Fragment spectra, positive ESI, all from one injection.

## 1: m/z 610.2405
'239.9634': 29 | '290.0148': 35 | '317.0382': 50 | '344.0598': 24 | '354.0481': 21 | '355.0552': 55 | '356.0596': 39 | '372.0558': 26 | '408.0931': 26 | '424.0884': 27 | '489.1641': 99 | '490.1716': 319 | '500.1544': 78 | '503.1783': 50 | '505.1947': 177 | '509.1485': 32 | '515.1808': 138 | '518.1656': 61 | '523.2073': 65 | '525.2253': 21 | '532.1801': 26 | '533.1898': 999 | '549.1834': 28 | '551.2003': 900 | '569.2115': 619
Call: Not annotated. Retention 362 s.

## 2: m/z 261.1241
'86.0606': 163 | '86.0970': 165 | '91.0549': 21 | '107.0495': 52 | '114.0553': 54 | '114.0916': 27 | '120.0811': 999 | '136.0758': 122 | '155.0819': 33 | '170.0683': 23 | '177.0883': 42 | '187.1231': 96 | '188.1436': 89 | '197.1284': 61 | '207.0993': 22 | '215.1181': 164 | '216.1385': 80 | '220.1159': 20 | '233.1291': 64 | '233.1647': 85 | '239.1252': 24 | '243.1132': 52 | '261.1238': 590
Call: Peaks explained: 215.1181 C13H15N2O+, 120.0811 C8H10N+, 86.0970 C5H12N+. Likely formula C14H16N2O3 ([M+H]+, ion C14H17N2O3+). Likely class: Carboxylic acids and derivatives. Retention 367 s.
Structure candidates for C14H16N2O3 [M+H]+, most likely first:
cyclo(Phe-4-Hyp), O=C1C(Cc2ccccc2)N=C(O)C2CC(O)CN12 (26%)
cyclo(-L-Phe-D-6-Hyp), O=C1C(Cc2ccccc2)N=C(O)C2(O)CCCN12 (10%)
3S-hydroxylcyclo(S-Pro-S-Phe), O=C1NC(Cc2ccccc2)C(=O)N2C(O)CCC12 (4%)
other (60%)

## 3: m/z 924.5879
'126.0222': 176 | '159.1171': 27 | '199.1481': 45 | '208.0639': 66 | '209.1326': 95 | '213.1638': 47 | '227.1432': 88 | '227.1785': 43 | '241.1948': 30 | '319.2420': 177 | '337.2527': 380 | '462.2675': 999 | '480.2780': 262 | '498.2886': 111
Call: Unassigned. Retention 354 s.

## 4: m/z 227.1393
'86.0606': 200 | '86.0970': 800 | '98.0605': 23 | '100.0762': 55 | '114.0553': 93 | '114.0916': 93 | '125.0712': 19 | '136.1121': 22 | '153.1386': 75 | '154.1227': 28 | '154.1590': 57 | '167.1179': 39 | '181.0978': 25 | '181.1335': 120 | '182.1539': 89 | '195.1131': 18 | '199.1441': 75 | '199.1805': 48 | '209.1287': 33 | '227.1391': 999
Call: Assigned ions: 181.1335 C10H17N2O+, 86.0970 C5H12N+, 86.0606 C4H8NO+. Likely formula C11H18N2O3 ([M+H]+, ion C11H19N2O3+). Likely class: Carboxylic acids and derivatives. Retention 354 s.
Structure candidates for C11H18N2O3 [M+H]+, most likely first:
cyclo(L-Leu-L-4-Hyp), CC(C)CC1NC(=O)C2CC(O)CN2C1=O (15%)
CC(C)CC1NC(=O)C2C(O)CCN2C1=O (11%)
CCC(C)C1NC(=O)C2CC(O)CN2C1=O (6%)
CCC(C)C1NC(=O)C2C(O)CCN2C1=O (4%)
CC(C)CC1N=C(O)C2CCC(O)N2C1=O (3%)
other (61%)

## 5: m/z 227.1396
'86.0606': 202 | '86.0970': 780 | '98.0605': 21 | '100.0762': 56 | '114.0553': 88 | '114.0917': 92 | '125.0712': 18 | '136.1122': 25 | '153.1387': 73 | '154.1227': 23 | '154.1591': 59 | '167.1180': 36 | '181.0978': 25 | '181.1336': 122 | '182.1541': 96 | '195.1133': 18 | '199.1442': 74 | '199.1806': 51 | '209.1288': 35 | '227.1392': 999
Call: Fragment formulas: 199.1442 C10H19N2O2+, 181.1336 C10H17N2O+, 114.0917 C6H12NO+, 114.0553 C5H8NO2+, 86.0970 C5H12N+, 86.0606 C4H8NO+. Composition C11H19N2O3+; not identified further. Likely class: Carboxylic acids and derivatives. Retention 360 s.

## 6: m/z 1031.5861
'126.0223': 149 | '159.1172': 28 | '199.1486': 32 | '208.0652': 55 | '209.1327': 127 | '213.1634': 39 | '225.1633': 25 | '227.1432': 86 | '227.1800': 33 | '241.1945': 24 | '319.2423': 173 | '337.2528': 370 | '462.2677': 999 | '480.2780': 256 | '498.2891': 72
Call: Peaks explained: 462.2677 C26H40NO4S+, 227.1432 C16H19O+, 126.0223 C2H8NO3S+. Composition C52H91N2O14S2+; not identified further. Likely class: Steroids and steroid derivatives. Retention 359 s.
Structure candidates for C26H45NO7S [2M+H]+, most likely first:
Taurocholic acid, CC(CCC(=O)NCCS(=O)(=O)O)C1CCC2C3C(O)CC4CC(O)CCC4(C)C3CC(O)C12C (30%)
other (70%)

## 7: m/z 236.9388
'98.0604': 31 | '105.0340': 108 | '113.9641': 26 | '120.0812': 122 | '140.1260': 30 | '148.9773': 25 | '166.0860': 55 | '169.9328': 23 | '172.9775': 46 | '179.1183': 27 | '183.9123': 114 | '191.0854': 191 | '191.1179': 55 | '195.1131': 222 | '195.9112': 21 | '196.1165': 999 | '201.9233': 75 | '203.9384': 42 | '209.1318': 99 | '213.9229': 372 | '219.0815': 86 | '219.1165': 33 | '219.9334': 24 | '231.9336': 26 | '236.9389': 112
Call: No annotation. Retention 369 s.

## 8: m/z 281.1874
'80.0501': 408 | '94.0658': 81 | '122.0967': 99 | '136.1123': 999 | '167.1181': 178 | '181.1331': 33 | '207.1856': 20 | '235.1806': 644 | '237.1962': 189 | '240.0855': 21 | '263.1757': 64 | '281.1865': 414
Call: Assigned ions: 237.1962 C14H25N2O+, 235.1806 C14H23N2O+, 167.1181 C9H15N2O+, 136.1123 C9H14N+, 122.0967 C8H12N+, 80.0501 C5H6N+. Composition C15H25N2O3+; not identified further. Retention 358 s.

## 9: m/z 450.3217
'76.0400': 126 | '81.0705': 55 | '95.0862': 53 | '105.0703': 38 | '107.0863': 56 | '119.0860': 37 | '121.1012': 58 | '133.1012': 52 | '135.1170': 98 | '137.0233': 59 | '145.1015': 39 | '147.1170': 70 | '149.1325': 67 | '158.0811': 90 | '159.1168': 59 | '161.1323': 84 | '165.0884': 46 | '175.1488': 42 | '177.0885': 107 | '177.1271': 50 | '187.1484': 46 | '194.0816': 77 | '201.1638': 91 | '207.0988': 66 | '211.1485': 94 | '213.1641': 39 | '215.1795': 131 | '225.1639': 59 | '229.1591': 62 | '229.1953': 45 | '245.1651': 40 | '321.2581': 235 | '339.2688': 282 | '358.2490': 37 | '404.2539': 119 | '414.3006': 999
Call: Fragments: 414.3006 C26H40NO3+, 339.2688 C24H35O+, 321.2581 C24H33+. [M+H]+ of Glycoursodeoxycholic acid (C26H43NO5); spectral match. CC(CCC(=O)NCC(=O)O)C1CCC2C3C(O)CC4CC(O)CCC4(C)C3CCC12C The isomer glycodeoxycholic acid (CC(CCC(=O)NCC(=O)O)C1CCC2C3CCC4CC(O)CCC4(C)C3CC(O)C12C) fits about as well. Compound class: Lipids and lipid-like molecules / Steroids and steroid derivatives. Retention 370 s.

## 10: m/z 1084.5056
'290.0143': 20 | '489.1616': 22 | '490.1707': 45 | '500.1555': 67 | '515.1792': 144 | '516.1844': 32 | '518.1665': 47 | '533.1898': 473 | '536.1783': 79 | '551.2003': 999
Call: No annotation. Retention 355 s.

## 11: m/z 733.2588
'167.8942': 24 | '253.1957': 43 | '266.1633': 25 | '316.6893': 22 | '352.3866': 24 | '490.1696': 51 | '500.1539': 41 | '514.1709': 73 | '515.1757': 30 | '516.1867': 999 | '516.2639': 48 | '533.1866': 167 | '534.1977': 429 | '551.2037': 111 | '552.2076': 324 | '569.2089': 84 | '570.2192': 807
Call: Unknown. Retention 357 s.

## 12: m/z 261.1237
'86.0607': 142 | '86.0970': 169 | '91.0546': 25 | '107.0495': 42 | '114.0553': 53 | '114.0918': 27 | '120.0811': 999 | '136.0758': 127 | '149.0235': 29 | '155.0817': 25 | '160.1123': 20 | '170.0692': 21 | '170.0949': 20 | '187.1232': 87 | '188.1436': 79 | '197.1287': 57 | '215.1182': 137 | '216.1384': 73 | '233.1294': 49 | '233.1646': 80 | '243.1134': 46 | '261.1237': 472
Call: Assigned ions: 215.1182 C13H15N2O+, 120.0811 C8H10N+, 86.0970 C5H12N+, 86.0607 C4H8NO+. Composition C14H17N2O3+; not identified further. Likely class: Carboxylic acids and derivatives. Retention 361 s.

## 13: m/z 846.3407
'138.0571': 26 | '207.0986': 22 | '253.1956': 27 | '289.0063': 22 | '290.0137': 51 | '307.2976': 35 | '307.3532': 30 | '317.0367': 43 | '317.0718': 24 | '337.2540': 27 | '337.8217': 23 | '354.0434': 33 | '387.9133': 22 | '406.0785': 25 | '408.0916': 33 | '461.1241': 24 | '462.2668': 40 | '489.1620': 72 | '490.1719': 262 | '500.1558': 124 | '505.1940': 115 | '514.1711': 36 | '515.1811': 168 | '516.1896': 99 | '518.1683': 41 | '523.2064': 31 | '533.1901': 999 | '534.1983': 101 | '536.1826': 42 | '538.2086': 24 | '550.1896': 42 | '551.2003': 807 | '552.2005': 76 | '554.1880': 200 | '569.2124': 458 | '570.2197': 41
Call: No annotation. Retention 356 s.

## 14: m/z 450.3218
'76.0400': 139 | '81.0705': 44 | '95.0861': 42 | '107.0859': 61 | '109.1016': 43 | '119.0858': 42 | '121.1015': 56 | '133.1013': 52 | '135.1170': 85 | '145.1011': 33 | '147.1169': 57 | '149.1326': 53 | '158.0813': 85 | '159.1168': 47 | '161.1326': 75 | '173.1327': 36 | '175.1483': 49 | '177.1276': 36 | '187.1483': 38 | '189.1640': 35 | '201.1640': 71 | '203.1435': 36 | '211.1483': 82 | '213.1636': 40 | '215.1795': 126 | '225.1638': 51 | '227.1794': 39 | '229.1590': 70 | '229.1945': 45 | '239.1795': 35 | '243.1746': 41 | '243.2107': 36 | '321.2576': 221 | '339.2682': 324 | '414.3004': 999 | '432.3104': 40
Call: Peaks explained: 414.3004 C26H40NO3+, 339.2682 C24H35O+. Glycoursodeoxycholic acid, CC(CCC(=O)NCC(=O)O)C1CCC2C3C(O)CC4CC(O)CCC4(C)C3CCC12C or a close isomer (C26H43NO5, [M+H]+). Likely class: Steroids and steroid derivatives. Retention 364 s.
Structure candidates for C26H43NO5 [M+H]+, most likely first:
glycodeoxycholic acid, CC(CCC(=O)NCC(=O)O)C1CCC2C3CCC4CC(O)CCC4(C)C3CC(O)C12C (30%)
Glycoursodeoxycholic acid, CC(CCC(=O)NCC(=O)O)C1CCC2C3C(O)CC4CC(O)CCC4(C)C3CCC12C (11%)
other (59%)

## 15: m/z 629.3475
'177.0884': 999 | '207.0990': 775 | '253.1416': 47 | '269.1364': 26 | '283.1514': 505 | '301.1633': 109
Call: Unassigned. Retention 368 s.

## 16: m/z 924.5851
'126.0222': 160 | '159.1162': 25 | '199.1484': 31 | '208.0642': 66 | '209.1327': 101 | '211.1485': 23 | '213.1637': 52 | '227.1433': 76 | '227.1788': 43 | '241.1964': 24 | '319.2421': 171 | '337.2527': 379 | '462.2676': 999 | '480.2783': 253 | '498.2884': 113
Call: No annotation. Retention 355 s.

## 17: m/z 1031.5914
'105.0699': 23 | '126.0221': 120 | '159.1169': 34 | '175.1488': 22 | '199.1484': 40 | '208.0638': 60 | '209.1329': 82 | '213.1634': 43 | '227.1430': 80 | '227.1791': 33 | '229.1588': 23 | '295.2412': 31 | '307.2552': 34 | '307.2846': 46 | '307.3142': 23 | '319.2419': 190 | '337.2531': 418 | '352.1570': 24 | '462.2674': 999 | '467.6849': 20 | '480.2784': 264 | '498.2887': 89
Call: Peaks explained: 480.2784 C26H42NO5S+, 462.2674 C26H40NO4S+, 126.0221 C2H8NO3S+. Composition C52H91N2O14S2+; not identified further. Likely class: Steroids and steroid derivatives. Retention 360 s.
Structure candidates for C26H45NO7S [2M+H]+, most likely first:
Taurocholic acid, CC(CCC(=O)NCCS(=O)(=O)O)C1CCC2C3C(O)CC4CC(O)CCC4(C)C3CC(O)C12C (30%)
other (70%)

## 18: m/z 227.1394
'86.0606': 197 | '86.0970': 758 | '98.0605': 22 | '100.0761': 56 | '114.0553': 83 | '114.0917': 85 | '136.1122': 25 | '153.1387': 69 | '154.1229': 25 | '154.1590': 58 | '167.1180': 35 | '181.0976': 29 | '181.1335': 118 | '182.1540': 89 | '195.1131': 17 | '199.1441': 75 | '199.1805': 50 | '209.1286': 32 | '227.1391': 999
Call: Fragments: 181.1335 C10H17N2O+, 86.0970 C5H12N+, 86.0606 C4H8NO+. Composition C11H19N2O3+; not identified further. Likely class: Carboxylic acids and derivatives. Retention 366 s.

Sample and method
Sample origin: Alteromonas
Mass spectrometer: Q Exactive
Genotype: wild type
Method: native ESI with post-column iron addition
Extract: PPL SPE, acidified to pH 2
Medium: iron-free medium
Title: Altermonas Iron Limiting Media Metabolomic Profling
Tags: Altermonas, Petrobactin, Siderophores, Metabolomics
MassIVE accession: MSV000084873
